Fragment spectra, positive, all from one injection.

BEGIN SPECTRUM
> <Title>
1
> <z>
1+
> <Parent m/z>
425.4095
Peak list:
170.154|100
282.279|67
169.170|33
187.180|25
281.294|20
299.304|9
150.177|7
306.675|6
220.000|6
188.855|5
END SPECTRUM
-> C26H53N2O2+; most likely C26H52N2O2 as [M+H]+. No structure assigned. Observed at 179 s.
Ranked candidates for C26H52N2O2 [M+H]+: CCCCCCCCCCCCCCCC(=O)NCCNC(=O)CCCCCCC (in silico): 0.20 | something else: 0.80
Peak assignments: 299.304 C18H39N2O+ | 282.279 C18H36NO+ | 281.294 C18H37N2+ | 187.180 C10H23N2O+ | 170.154 C10H20NO+ | 169.170 C10H21N2+

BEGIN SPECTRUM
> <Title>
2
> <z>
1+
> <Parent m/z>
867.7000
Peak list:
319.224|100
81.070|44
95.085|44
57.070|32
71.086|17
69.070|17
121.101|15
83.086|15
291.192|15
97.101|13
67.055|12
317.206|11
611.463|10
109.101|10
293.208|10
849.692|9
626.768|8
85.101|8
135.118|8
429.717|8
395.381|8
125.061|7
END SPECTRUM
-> C53H96NaO7+; most likely C53H96O7 as [M+Na]+. No structure assigned. Observed at 274 s.
Peak assignments: 849.692 C53H94NaO6+ loss of H2O | 611.463 C37H64NaO5+ | 319.224 C18H32NaO3+ | 293.208 C16H30NaO3+ | 291.192 C16H28NaO3+ | 135.118 C10H15+ | 125.061 C7H9O2+ | 121.101 C9H13+ | 109.101 C8H13+ | 97.101 C7H13+ | 95.085 C7H11+ | 85.101 C6H13+ | 83.086 C6H11+ | 81.070 C6H9+ | 71.086 C5H11+ | 69.070 C5H9+ | 67.055 C5H7+ | 57.070 C4H9+

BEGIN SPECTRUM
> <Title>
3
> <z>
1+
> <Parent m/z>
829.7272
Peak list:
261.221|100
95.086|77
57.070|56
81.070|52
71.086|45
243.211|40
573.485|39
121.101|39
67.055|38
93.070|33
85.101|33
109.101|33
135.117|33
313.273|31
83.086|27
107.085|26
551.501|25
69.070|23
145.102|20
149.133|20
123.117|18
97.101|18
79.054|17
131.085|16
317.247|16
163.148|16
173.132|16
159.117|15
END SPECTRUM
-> C53H97O6+; most likely C53H96O6 as [M+H]+. No structure assigned. Likely class: Glycerolipids. Observed at 672 s.
Peak assignments: 573.485 C37H65O4+ | 551.501 C35H67O4+ | 317.247 C21H33O2+ | 313.273 C19H37O3+ | 261.221 C18H29O+ | 243.211 C18H27+ | 173.132 C13H17+ | 163.148 C12H19+ | 159.117 C12H15+ | 149.133 C11H17+ | 145.102 C11H13+ | 135.117 C10H15+ | 131.085 C10H11+ | 123.117 C9H15+ | 121.101 C9H13+ | 109.101 C8H13+ | 107.085 C8H11+ | 97.101 C7H13+ | 95.086 C7H11+ | 93.070 C7H9+ | 85.101 C6H13+ | 83.086 C6H11+ | 81.070 C6H9+ | 79.054 C6H7+ | 71.086 C5H11+ | 69.070 C5H9+ | 67.055 C5H7+ | 57.070 C4H9+

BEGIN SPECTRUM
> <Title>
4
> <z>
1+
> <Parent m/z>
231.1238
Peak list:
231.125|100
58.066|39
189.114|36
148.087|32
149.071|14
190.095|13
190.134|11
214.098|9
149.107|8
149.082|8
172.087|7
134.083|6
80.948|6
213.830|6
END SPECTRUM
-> Best ion formula, uncertain: C12H15N4O+. Observed at 826 s.
Peak assignments: 231.125 C12H15N4O+ (precursor) | 214.098 C12H12N3O+ loss of NH3 | 189.114 C10H13N4+ loss of C2H2O | 172.087 C10H10N3+ loss of C2H5NO | 149.107 C9H13N2+ loss of C3H2N2O | 149.082 C7H9N4+ loss of C5H6O | 149.071 C8H9N2O+ loss of C4H6N2 | 148.087 C8H10N3+ loss of C4H5NO | 134.083 C8H10N2+• | 58.066 C3H8N+

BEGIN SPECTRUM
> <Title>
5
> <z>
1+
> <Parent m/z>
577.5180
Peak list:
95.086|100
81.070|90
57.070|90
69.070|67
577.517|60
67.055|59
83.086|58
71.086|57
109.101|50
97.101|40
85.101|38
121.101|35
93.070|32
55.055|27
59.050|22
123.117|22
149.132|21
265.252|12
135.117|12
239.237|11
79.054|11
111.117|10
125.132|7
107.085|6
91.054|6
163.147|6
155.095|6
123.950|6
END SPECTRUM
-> The ion is C37H69O4+. Likely class: Glycerolipids. Observed at 670 s.
Peak assignments: 577.517 C37H69O4+ (precursor) | 265.252 C18H33O+ | 239.237 C16H31O+ | 149.132 C11H17+ | 135.117 C10H15+ | 125.132 C9H17+ | 123.117 C9H15+ | 121.101 C9H13+ | 111.117 C8H15+ | 109.101 C8H13+ | 107.085 C8H11+ | 97.101 C7H13+ | 95.086 C7H11+ | 93.070 C7H9+ | 91.054 C7H7+ | 85.101 C6H13+ | 83.086 C6H11+ | 81.070 C6H9+ | 79.054 C6H7+ | 71.086 C5H11+ | 69.070 C5H9+ | 67.055 C5H7+ | 59.050 C3H7O+ | 57.070 C4H9+ | 55.055 C4H7+

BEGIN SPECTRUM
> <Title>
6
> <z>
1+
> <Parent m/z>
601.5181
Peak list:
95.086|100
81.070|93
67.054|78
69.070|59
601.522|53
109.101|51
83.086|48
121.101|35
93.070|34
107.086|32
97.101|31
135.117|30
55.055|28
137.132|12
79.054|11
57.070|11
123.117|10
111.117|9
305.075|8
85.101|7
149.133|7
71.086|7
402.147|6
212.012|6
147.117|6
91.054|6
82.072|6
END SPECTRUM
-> The ion is C39H69O4+. Likely class: Glycerolipids. Observed at 675 s.
Peak assignments: 601.522 C39H69O4+ (precursor) | 149.133 C11H17+ | 147.117 C11H15+ | 137.132 C10H17+ | 135.117 C10H15+ | 123.117 C9H15+ | 121.101 C9H13+ | 111.117 C8H15+ | 109.101 C8H13+ | 107.086 C8H11+ | 97.101 C7H13+ | 95.086 C7H11+ | 93.070 C7H9+ | 91.054 C7H7+ | 85.101 C6H13+ | 83.086 C6H11+ | 81.070 C6H9+ | 79.054 C6H7+ | 71.086 C5H11+ | 69.070 C5H9+ | 67.054 C5H7+ | 57.070 C4H9+ | 55.055 C4H7+

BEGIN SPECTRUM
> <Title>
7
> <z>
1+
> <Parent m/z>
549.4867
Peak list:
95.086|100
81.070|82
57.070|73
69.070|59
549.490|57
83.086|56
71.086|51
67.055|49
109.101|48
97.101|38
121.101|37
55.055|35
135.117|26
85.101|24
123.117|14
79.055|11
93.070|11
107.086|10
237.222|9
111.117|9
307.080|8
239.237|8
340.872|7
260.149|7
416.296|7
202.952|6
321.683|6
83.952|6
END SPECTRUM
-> The ion is C35H65O4+. Observed at 196 s.
Peak assignments: 549.490 C35H65O4+ (precursor) | 239.237 C16H31O+ | 237.222 C16H29O+ | 135.117 C10H15+ | 123.117 C9H15+ | 121.101 C9H13+ | 111.117 C8H15+ | 109.101 C8H13+ | 107.086 C8H11+ | 97.101 C7H13+ | 95.086 C7H11+ | 93.070 C7H9+ | 85.101 C6H13+ | 83.086 C6H11+ | 81.070 C6H9+ | 79.055 C6H7+ | 71.086 C5H11+ | 69.070 C5H9+ | 67.055 C5H7+ | 57.070 C4H9+ | 55.055 C4H7+

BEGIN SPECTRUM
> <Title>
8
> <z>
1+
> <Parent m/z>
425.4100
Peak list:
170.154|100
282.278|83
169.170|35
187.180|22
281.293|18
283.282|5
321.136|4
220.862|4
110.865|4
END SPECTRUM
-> C26H53N2O2+; most likely C26H52N2O2 as [M+H]+. No structure assigned. Observed at 659 s.
Ranked candidates for C26H52N2O2 [M+H]+: CCCCCCCCCCCCCCCC(=O)NCCNC(=O)CCCCCCC (in silico): 0.20 | something else: 0.80
Peak assignments: 282.278 C18H36NO+ | 187.180 C10H23N2O+ | 170.154 C10H20NO+ | 169.170 C10H21N2+

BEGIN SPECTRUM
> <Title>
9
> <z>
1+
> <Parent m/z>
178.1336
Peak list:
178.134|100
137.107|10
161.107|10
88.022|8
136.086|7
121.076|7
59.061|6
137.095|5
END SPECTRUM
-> The ion is C10H16N3+. Observed at 335 s.
Peak assignments: 178.134 C10H16N3+ (precursor) | 161.107 C10H13N2+ loss of NH3 | 137.107 C8H13N2+ loss of C2H3N | 137.095 C7H11N3+• | 136.086 C7H10N3+ loss of C3H6 | 121.076 C7H9N2+ loss of C3H7N | 59.061 C2H7N2+

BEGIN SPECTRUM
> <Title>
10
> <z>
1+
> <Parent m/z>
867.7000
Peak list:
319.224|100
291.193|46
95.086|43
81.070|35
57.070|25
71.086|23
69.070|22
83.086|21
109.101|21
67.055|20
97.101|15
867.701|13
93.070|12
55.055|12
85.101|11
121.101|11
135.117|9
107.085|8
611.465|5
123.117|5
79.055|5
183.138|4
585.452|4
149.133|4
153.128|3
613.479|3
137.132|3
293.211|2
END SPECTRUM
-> C53H96NaO7+; most likely C53H96O7 as [M+Na]+. No structure assigned. Observed at 304 s.
Peak assignments: 867.701 C53H96NaO7+ (precursor) | 611.465 C37H64NaO5+ | 319.224 C18H32NaO3+ | 291.193 C16H28NaO3+ | 183.138 C11H19O2+ | 135.117 C10H15+ | 123.117 C9H15+ | 121.101 C9H13+ | 109.101 C8H13+ | 107.085 C8H11+ | 97.101 C7H13+ | 95.086 C7H11+ | 93.070 C7H9+ | 85.101 C6H13+ | 83.086 C6H11+ | 81.070 C6H9+ | 79.055 C6H7+ | 71.086 C5H11+ | 69.070 C5H9+ | 67.055 C5H7+ | 57.070 C4H9+ | 55.055 C4H7+

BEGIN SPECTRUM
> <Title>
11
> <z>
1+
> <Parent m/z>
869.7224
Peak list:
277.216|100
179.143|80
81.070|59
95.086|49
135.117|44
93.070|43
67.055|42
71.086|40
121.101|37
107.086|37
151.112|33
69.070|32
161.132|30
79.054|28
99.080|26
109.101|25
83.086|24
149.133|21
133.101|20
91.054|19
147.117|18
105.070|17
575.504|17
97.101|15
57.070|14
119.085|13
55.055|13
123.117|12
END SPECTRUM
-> The ion is C55H97O7+. Another ion of the same compound would help confirm this. Observed at 189 s.
Peak assignments: 575.504 C37H67O4+ | 277.216 C18H29O2+ | 179.143 C12H19O+ | 161.132 C12H17+ | 151.112 C10H15O+ | 149.133 C11H17+ | 147.117 C11H15+ | 135.117 C10H15+ | 133.101 C10H13+ | 123.117 C9H15+ | 121.101 C9H13+ | 119.085 C9H11+ | 109.101 C8H13+ | 107.086 C8H11+ | 105.070 C8H9+ | 99.080 C6H11O+ | 97.101 C7H13+ | 95.086 C7H11+ | 93.070 C7H9+ | 91.054 C7H7+ | 83.086 C6H11+ | 81.070 C6H9+ | 79.054 C6H7+ | 71.086 C5H11+ | 69.070 C5H9+ | 67.055 C5H7+ | 57.070 C4H9+ | 55.055 C4H7+

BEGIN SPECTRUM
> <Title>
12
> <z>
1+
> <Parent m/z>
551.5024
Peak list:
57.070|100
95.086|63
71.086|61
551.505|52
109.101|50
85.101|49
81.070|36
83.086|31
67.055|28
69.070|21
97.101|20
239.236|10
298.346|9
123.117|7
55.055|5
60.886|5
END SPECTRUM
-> The ion is C35H67O4+. Likely class: Glycerolipids. Observed at 644 s.
Peak assignments: 551.505 C35H67O4+ (precursor) | 239.236 C16H31O+ | 123.117 C9H15+ | 109.101 C8H13+ | 97.101 C7H13+ | 95.086 C7H11+ | 85.101 C6H13+ | 83.086 C6H11+ | 81.070 C6H9+ | 71.086 C5H11+ | 69.070 C5H9+ | 67.055 C5H7+ | 57.070 C4H9+ | 55.055 C4H7+

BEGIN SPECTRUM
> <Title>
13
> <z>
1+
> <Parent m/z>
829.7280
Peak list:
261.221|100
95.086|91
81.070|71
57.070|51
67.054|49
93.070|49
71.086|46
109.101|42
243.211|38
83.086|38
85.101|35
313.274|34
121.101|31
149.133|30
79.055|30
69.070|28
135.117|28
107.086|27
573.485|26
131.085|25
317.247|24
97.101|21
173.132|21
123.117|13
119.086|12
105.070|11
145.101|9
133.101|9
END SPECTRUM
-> C53H97O6+; most likely C53H96O6 as [M+H]+. No structure assigned. Observed at 641 s.
Peak assignments: 573.485 C37H65O4+ | 317.247 C21H33O2+ | 313.274 C19H37O3+ | 261.221 C18H29O+ | 243.211 C18H27+ | 173.132 C13H17+ | 149.133 C11H17+ | 145.101 C11H13+ | 135.117 C10H15+ | 133.101 C10H13+ | 131.085 C10H11+ | 123.117 C9H15+ | 121.101 C9H13+ | 119.086 C9H11+ | 109.101 C8H13+ | 107.086 C8H11+ | 105.070 C8H9+ | 97.101 C7H13+ | 95.086 C7H11+ | 93.070 C7H9+ | 85.101 C6H13+ | 83.086 C6H11+ | 81.070 C6H9+ | 79.055 C6H7+ | 71.086 C5H11+ | 69.070 C5H9+ | 67.054 C5H7+ | 57.070 C4H9+

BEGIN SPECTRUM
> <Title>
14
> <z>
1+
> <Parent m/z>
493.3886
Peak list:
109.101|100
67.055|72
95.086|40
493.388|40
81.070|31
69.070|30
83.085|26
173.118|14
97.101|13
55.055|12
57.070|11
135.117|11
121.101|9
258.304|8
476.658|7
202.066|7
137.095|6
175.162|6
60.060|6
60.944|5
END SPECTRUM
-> The ion is C30H53O5+. Observed at 168 s.
Peak assignments: 493.388 C30H53O5+ (precursor) | 173.118 C9H17O3+ | 137.095 C9H13O+ | 135.117 C10H15+ | 121.101 C9H13+ | 109.101 C8H13+ | 97.101 C7H13+ | 95.086 C7H11+ | 83.085 C6H11+ | 81.070 C6H9+ | 69.070 C5H9+ | 67.055 C5H7+ | 57.070 C4H9+ | 55.055 C4H7+

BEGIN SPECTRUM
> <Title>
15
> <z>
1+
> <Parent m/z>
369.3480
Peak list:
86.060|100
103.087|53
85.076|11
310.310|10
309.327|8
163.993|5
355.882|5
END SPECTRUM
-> C22H45N2O2+; most likely C22H44N2O2 as [M+H]+. No structure assigned. Observed at 649 s.
Ranked candidates for C22H44N2O2 [M+H]+: CCCCCCCCCCCCCCCCCC(=O)NCCNC(C)=O (in silico): 0.17 | something else: 0.83
Peak assignments: 310.310 C20H40NO+ loss of C2H5NO | 309.327 C20H41N2+ loss of C2H4O2 | 103.087 C4H11N2O+ | 86.060 C4H8NO+ | 85.076 C4H9N2+

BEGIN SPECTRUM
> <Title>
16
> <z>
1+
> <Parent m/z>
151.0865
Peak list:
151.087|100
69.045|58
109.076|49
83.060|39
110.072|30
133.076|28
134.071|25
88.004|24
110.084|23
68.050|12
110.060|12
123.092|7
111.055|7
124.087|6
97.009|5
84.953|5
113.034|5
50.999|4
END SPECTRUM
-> C8H11N2O+; most likely C8H10N2O as [M+H]+. No structure assigned. Observed at 726 s.
Ranked candidates for C8H10N2O [M+H]+: 4`-Aminoacetanilide, CC(=O)Nc1ccc(N)cc1: 0.27 | 3-Aminoacetanilide, CC(=O)Nc1cccc(N)c1: 0.08 | 2-Acetyl-3,5-dimethylpyrazine, CC(=O)c1ncc(C)nc1C: 0.05 | 2-Acetyl-3,6-dimethylpyrazine, CC(=O)c1nc(C)cnc1C: 0.04 | something else: 0.56
Peak assignments: 151.087 C8H11N2O+ (precursor) | 133.076 C8H9N2+ loss of H2O | 123.092 C7H11N2+ loss of CO | 111.055 C5H7N2O+ loss of C3H4 | 110.060 C6H8NO+ loss of C2H3N | 109.076 C6H9N2+ loss of C2H2O | 83.060 C4H7N2+ loss of C4H4O | 69.045 C3H5N2+ loss of C5H6O | 68.050 C4H6N+ loss of C4H5NO

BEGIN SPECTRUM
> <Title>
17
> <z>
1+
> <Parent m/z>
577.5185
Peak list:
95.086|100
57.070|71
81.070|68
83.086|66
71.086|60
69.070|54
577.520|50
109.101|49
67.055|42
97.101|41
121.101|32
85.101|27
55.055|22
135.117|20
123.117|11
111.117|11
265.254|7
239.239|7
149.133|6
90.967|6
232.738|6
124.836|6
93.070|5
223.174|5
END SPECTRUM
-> The ion is C37H69O4+. Observed at 162 s.
Peak assignments: 577.520 C37H69O4+ (precursor) | 149.133 C11H17+ | 135.117 C10H15+ | 123.117 C9H15+ | 121.101 C9H13+ | 111.117 C8H15+ | 109.101 C8H13+ | 97.101 C7H13+ | 95.086 C7H11+ | 93.070 C7H9+ | 85.101 C6H13+ | 83.086 C6H11+ | 81.070 C6H9+ | 71.086 C5H11+ | 69.070 C5H9+ | 67.055 C5H7+ | 57.070 C4H9+ | 55.055 C4H7+

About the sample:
MS platform: Q Exactive
Sample: run type: blank
Dataset: ABX 3D Mouse Plates 22-28
Accession: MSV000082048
